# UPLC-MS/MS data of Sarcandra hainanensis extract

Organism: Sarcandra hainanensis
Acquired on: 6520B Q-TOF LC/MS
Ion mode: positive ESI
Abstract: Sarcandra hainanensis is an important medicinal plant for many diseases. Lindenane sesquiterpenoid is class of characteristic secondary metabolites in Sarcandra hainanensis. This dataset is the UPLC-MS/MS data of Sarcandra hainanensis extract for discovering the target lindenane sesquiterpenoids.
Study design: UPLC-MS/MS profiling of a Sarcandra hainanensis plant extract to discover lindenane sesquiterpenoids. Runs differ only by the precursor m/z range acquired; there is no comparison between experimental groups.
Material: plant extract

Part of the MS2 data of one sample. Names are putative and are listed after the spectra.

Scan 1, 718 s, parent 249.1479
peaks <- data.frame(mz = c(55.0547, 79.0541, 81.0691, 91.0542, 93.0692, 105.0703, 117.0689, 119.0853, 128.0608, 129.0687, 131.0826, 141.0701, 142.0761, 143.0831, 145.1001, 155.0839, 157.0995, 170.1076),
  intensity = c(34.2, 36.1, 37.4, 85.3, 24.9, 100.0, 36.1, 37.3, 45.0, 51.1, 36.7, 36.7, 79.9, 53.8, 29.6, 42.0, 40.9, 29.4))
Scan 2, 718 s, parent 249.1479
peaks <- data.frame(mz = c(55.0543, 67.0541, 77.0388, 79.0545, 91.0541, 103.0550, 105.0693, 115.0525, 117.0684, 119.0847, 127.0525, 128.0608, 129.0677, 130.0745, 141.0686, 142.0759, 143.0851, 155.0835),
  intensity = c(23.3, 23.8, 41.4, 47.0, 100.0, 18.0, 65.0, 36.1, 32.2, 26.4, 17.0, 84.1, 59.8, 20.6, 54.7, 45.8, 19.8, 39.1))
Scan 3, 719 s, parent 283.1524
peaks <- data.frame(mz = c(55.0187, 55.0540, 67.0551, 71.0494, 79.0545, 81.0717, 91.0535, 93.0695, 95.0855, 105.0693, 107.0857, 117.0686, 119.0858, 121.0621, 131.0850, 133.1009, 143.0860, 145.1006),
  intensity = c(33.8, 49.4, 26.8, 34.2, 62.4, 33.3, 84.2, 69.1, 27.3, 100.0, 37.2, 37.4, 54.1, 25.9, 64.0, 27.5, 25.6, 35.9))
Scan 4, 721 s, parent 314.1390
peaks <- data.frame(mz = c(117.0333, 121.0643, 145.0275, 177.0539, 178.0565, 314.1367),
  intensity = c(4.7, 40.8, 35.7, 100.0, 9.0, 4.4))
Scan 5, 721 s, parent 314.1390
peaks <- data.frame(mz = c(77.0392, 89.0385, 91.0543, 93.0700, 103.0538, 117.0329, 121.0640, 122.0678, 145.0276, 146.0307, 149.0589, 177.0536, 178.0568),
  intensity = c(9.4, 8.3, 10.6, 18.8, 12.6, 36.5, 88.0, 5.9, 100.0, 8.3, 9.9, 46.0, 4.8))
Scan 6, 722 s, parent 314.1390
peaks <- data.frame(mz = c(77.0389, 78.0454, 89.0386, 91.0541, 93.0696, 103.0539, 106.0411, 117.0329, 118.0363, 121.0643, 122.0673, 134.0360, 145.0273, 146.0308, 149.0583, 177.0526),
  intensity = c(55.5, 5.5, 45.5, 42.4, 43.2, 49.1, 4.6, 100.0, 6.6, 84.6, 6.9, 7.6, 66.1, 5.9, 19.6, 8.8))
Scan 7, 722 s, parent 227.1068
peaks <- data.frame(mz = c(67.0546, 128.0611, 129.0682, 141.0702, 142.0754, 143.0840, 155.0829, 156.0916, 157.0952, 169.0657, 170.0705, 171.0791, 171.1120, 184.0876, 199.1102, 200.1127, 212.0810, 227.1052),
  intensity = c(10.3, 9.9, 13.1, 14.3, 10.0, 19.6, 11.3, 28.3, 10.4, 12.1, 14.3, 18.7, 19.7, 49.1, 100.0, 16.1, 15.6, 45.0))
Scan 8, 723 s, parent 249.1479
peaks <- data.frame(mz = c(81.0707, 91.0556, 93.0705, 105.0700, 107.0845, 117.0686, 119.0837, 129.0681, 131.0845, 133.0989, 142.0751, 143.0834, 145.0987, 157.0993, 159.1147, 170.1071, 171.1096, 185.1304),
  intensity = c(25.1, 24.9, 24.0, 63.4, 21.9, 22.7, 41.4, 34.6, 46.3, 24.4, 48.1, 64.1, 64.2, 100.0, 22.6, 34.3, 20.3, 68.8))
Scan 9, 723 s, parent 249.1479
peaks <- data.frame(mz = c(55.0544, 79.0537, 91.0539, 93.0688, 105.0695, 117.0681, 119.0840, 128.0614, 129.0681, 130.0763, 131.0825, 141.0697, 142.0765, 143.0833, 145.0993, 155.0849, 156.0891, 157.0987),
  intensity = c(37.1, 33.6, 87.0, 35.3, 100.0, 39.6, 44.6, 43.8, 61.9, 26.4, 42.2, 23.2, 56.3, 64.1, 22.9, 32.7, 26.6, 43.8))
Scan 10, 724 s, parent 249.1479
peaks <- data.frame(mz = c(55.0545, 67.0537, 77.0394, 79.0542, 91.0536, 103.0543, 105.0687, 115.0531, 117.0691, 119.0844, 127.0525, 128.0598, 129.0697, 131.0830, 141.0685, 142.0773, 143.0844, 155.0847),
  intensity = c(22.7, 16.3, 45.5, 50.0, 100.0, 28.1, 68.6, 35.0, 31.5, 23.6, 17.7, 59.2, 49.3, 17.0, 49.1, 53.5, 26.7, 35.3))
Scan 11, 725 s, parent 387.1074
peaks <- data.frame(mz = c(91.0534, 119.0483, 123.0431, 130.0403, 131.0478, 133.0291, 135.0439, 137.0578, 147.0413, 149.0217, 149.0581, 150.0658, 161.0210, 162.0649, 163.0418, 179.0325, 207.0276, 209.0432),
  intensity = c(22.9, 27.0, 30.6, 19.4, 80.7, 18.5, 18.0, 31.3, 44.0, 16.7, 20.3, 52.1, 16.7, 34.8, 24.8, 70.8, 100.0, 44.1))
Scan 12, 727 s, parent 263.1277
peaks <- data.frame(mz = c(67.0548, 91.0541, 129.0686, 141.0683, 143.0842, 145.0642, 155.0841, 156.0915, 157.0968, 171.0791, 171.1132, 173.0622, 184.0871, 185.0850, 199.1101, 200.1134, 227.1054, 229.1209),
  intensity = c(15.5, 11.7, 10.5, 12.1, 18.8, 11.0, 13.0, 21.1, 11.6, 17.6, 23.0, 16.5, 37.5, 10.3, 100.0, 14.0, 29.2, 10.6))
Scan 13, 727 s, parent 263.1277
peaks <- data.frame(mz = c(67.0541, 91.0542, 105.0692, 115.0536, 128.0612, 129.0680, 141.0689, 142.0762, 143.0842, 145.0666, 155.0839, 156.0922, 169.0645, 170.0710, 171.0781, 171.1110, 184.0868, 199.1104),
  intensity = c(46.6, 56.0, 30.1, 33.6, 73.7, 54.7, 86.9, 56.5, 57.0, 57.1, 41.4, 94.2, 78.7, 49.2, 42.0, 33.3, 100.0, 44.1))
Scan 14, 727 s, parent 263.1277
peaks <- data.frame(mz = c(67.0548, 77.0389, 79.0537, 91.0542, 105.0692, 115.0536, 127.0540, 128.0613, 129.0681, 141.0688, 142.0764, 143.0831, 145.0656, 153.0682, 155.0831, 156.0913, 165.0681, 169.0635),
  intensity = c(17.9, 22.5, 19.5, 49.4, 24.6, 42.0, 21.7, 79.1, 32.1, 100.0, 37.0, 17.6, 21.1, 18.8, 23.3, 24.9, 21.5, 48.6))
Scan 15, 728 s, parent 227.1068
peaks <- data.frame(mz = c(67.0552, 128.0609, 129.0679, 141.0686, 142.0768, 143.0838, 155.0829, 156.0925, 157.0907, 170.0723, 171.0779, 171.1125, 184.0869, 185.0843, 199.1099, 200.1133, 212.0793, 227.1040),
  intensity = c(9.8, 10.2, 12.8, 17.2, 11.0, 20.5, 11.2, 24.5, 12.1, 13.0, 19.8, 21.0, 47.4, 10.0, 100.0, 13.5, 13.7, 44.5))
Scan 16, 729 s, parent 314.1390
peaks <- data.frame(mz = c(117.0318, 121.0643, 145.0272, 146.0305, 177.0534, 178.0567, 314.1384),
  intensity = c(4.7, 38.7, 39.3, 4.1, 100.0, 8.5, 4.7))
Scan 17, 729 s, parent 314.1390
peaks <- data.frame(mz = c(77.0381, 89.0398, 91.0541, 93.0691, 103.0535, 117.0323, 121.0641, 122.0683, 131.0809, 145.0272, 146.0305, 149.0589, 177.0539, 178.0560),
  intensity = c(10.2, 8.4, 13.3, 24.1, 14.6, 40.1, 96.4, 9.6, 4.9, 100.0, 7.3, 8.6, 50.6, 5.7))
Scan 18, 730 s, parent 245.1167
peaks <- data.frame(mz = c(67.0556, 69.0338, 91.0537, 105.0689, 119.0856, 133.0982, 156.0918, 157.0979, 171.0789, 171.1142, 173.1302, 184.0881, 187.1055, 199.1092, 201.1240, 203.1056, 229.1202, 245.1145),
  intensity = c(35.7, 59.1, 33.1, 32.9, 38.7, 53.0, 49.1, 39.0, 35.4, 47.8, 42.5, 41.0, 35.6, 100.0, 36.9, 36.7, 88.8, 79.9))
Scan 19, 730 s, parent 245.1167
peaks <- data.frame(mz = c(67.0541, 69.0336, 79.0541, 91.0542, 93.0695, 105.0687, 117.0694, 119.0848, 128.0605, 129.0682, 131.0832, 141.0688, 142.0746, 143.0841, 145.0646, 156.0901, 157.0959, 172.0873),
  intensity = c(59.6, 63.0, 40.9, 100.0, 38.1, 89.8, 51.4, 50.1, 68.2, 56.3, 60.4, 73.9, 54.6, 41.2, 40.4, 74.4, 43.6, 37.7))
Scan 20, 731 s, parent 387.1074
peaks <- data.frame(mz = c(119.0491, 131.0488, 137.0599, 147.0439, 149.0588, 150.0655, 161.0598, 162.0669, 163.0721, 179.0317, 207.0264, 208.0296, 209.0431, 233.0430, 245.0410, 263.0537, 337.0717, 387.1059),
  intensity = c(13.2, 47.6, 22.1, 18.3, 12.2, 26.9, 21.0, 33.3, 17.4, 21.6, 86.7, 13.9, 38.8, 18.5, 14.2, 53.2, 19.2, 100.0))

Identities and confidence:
1 (249.1479): Assigned ions: 157.0995 C12H13+, 155.0839 C12H11+, 119.0853 C9H11+, 105.0703 C8H9+, 91.0542 C7H7+, 81.0691 C6H9+. C15H21O3+; most likely C15H20O3 as [M+H]+. No structure assigned.
2 (249.1479): C15H21O3+; most likely C15H20O3 as [M+H]+. No structure assigned.
3 (283.1524): Composition C15H23O5+; not identified further.
4 (314.1390): Peaks explained: 177.0539 C10H9O3+, 145.0275 C9H5O2+, 121.0643 C8H9O+, 117.0333 C8H5O+. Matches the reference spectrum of feruloyltyramine. Formula C18H19NO4, ion [M+H]+, structure COc1cc(C=CC(=O)NCCc2ccc(O)cc2)ccc1O.
5 (314.1390): Assigned ions: 177.0536 C10H9O3+, 145.0276 C9H5O2+, 121.0640 C8H9O+, 117.0329 C8H5O+. [M+H]+, C18H19NO4, COc1cc(C=CC(=O)NCCc2ccc(O)cc2)ccc1O, feruloyltyramine [level 2]
6 (314.1390): Level 2: feruloyltyramine | C18H19NO4 | [M+H]+ | COc1cc(C=CC(=O)NCCc2ccc(O)cc2)ccc1O
7 (227.1068): Composition C15H15O2+; not identified further.
8 (249.1479): C15H21O3+; most likely C15H20O3 as [M+H]+. No structure assigned. Likely class: Prenol lipids.
9 (249.1479): Fragment formulas: 105.0695 C8H9+, 91.0539 C7H7+. C15H21O3+; most likely C15H20O3 as [M+H]+. No structure assigned.
10 (249.1479): Assigned ions: 105.0687 C8H9+, 91.0536 C7H7+, 79.0542 C6H7+, 77.0394 C6H5+. C15H21O3+; most likely C15H20O3 as [M+H]+. No structure assigned.
11 (387.1074): Fragment formulas: 209.0432 C10H9O5+, 207.0276 C10H7O5+, 179.0325 C9H7O4+, 137.0578 C8H9O2+, 131.0478 C9H7O+, 123.0431 C7H7O2+. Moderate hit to Cleomiscosin A, COc1cc2ccc(=O)oc2c2c1OC(c1ccc(O)c(OC)c1)C(CO)O2; C20H18O8 as [M+H]+. The formula is firmer than the structure.
12 (263.1277): Main product ions: 227.1054 C15H15O2+, 199.1101 C14H15O+, 171.0791 C12H11O+, 155.0841 C12H11+, 143.0842 C11H11+, 67.0548 C5H7+. C15H19O4+; most likely C15H18O4 as [M+H]+. No structure assigned.
13 (263.1277): Assigned ions: 169.0645 C12H9O+, 143.0842 C11H11+, 141.0689 C11H9+, 91.0542 C7H7+. C15H19O4+; most likely C15H18O4 as [M+H]+. No structure assigned. Likely class: Prenol lipids.
14 (263.1277): C15H19O4+; most likely C15H18O4 as [M+H]+. No structure assigned.
15 (227.1068): Composition C15H15O2+; not identified further.
16 (314.1390): Neutral formula C18H19NO4 ([M+H]+); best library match feruloyltyramine, SMILES COc1cc(C=CC(=O)NCCc2ccc(O)cc2)ccc1O.
17 (314.1390): feruloyltyramine, C18H19NO4, [M+H]+, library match (level 2). SMILES COc1cc(C=CC(=O)NCCc2ccc(O)cc2)ccc1O
18 (245.1167): Composition C15H17O3+; not identified further.
Chance of each structure for C15H16O3 [M+H]+: CC1=C2C(=O)CC(C)C2=CC2=C(C)C(=O)OC2C1, p=0.06 | CC1=C2C(=O)CC(C)C2C2OC(=O)C(C)=C2C=C1, p=0.06 | CC1=C2CC3(C)C(=CC(=O)CC3C)C=C2OC1=O, p=0.04 | something else, p=0.84
19 (245.1167): Fragments: 141.0688 C11H9+, 105.0687 C8H9+, 91.0542 C7H7+, 69.0336 C4H5O+. Composition C15H17O3+; not identified further.
20 (387.1074): [M+H]+ of C20H18O8. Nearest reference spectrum Cleomiscosin A, COc1cc(C2Oc3c(OC)cc4ccc(=O)oc4c3OC2CO)ccc1O; the fit is partial, so an isomer is as likely.
